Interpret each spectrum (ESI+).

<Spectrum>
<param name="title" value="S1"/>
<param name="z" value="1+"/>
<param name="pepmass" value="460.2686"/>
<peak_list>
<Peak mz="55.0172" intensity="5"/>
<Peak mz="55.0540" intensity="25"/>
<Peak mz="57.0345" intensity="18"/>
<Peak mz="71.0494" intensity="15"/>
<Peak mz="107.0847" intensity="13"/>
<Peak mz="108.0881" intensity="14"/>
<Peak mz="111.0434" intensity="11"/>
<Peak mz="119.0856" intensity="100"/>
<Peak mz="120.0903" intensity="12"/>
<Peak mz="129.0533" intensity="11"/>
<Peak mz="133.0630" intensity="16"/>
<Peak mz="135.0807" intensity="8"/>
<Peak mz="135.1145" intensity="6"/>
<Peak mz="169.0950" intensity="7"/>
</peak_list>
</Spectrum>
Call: Ion formula C26H38NO6+; adduct and structure open. Estimated probability 0.93. Retention time: 19.8 min.
Annotated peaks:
- 55.0172 = C3H3O+
- 55.0540 = C4H7+
- 71.0494 = C4H7O+
- 107.0847 = C8H11+
- 111.0434 = C6H7O2+
- 119.0856 = C9H11+
- 135.0807 = C9H11O+

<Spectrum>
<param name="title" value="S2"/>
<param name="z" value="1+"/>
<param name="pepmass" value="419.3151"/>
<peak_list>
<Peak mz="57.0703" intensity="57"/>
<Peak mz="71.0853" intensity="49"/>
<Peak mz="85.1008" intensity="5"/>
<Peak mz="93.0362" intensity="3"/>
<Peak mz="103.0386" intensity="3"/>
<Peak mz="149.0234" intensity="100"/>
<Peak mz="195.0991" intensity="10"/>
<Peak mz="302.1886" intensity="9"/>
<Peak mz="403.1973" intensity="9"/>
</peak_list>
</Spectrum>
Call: C26H42O4, seen as [M+H]+. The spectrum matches Diisononyl phthalate, CC(C)CCCCCCOC(=O)c1ccccc1C(=O)OCCCCCCC(C)C (MSI level 2). Could also be Maxacalcitol (C=C1C(=CC=C2CCCC3(C)C2CCC3C(C)OCCC(C)(C)O)CC(O)CC1O). Belongs to Benzenoids / Benzene and substituted derivatives. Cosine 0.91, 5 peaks. Retention time: 19.5 min.
Annotated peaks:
- 57.0703 = C4H9+
- 71.0853 = C5H11+
- 85.1008 = C6H13+
- 149.0234 = C8H5O3+

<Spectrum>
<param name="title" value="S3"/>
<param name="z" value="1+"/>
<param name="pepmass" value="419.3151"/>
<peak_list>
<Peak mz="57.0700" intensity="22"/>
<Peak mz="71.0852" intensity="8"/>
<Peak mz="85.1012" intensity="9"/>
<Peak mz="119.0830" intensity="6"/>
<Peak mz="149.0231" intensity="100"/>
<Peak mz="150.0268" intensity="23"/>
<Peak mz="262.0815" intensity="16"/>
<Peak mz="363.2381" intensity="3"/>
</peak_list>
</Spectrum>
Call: C26H43O4+; most likely C26H42O4 as [M+H]+. No structure assigned. Class: Benzene and substituted derivatives. Estimated probability 0.92. Retention time: 19.9 min.
Candidates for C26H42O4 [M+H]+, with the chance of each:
- Diisononyl phthalate, CC(C)CCCCCCOC(=O)c1ccccc1C(=O)OCCCCCCC(C)C: 0.30
- Octyl decyl phthalate, CCCCCCCCCCOC(=O)c1ccccc1C(=O)OCCCCCCCC: 0.12
- Dinonyl phthalate, CCCCCCCCCOC(=O)c1ccccc1C(=O)OCCCCCCCCC: 0.07
- 2-octadecoxycarbonylbenzoic acid, CCCCCCCCCCCCCCCCCCOC(=O)c1ccccc1C(=O)O: 0.04
- not listed: 0.47
Annotated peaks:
- 57.0700 = C4H9+
- 71.0852 = C5H11+
- 85.1012 = C6H13+
- 149.0231 = C8H5O3+

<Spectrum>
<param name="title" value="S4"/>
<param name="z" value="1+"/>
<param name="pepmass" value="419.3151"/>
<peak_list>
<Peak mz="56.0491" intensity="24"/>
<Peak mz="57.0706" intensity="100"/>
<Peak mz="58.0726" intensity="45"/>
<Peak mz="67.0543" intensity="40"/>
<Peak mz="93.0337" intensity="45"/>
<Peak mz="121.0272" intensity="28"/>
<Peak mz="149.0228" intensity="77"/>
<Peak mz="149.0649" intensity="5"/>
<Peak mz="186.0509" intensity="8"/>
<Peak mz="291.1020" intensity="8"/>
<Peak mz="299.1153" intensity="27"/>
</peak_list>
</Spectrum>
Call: C26H43O4+; most likely C26H42O4 as [M+H]+. No structure assigned. Class: Benzene and substituted derivatives. Estimated probability 0.95. Retention time: 19.9 min.
Annotated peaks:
- 57.0706 = C4H9+
- 67.0543 = C5H7+
- 93.0337 = C6H5O+
- 121.0272 = C7H5O2+
- 149.0228 = C8H5O3+

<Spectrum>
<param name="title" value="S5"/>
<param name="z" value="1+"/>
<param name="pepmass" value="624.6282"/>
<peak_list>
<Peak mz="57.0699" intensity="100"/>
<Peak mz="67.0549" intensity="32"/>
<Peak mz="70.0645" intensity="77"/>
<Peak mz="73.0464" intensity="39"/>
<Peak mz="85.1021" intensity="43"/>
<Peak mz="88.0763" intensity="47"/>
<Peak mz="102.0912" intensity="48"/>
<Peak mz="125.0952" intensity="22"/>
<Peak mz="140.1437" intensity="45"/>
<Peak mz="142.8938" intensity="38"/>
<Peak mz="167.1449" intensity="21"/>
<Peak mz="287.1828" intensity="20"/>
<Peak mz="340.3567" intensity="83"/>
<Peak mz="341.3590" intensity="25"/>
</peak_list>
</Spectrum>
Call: Ion formula C40H82NO3+; adduct and structure open. Class: Fatty Acyls. Estimated probability 0.99. Retention time: 19.0 min.
Candidates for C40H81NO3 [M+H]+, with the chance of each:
- 2-[2-hydroxyethyl(octadecyl)amino]ethyl octadecanoate, CCCCCCCCCCCCCCCCCCN(CCO)CCOC(=O)CCCCCCCCCCCCCCCCC: 0.48
- not listed: 0.52
Annotated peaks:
- 57.0699 = C4H9+
- 67.0549 = C5H7+
- 70.0645 = C4H8N+
- 88.0763 = C4H10NO+
- 102.0912 = C5H12NO+
- 125.0952 = C8H13O+
- 140.1437 = C9H18N+
- 340.3567 = C22H46NO+

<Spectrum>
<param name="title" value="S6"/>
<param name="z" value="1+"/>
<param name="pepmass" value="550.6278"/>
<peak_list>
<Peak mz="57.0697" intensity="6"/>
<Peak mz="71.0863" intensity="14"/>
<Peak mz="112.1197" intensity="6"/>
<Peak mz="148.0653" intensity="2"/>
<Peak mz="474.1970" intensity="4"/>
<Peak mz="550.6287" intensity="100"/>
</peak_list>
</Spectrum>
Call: Ion formula C38H80N+; adduct and structure open. Class: Organonitrogen compounds. Estimated probability 1.00. Retention time: 19.8 min.
Annotated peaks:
- 57.0697 = C4H9+
- 71.0863 = C5H11+
- 550.6287 = C38H80N+ (precursor)

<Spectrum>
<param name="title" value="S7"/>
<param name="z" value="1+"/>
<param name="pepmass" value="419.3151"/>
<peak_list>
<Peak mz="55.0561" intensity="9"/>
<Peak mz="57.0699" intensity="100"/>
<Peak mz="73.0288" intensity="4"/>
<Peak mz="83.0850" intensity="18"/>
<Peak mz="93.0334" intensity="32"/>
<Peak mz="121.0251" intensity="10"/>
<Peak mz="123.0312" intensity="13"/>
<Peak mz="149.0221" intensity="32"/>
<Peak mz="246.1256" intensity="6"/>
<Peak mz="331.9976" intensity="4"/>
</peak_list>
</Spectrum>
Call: C26H43O4+; most likely C26H42O4 as [M+H]+. No structure assigned. Class: Benzene and substituted derivatives. Estimated probability 0.97. Retention time: 19.6 min.
Annotated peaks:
- 57.0699 = C4H9+
- 83.0850 = C6H11+
- 93.0334 = C6H5O+
- 149.0221 = C8H5O3+

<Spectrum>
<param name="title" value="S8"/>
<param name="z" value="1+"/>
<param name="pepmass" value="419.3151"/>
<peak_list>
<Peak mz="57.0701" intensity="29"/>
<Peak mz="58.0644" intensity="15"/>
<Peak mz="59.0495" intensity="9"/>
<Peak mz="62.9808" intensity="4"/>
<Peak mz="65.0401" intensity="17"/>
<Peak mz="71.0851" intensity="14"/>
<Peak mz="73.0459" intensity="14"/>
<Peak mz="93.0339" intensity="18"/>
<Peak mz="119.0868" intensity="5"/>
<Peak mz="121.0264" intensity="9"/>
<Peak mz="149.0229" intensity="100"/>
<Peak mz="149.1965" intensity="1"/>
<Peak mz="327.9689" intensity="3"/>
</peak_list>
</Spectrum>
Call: Putatively Diisononyl phthalate (C26H42O4, [M+H]+): C(CCCCOC(=O)c1ccccc1C(=O)OCCCCCCC(C)C)CC(C)C Stereochemistry is not determined. Class: Benzenoids / Benzene and substituted derivatives. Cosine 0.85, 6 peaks. Retention time: 19.6 min.
Annotated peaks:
- 57.0701 = C4H9+
- 71.0851 = C5H11+
- 93.0339 = C6H5O+
- 149.0229 = C8H5O3+

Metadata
Mass spectrometer: 6545 Q-TOF LC/MS
Run type: blank
Title: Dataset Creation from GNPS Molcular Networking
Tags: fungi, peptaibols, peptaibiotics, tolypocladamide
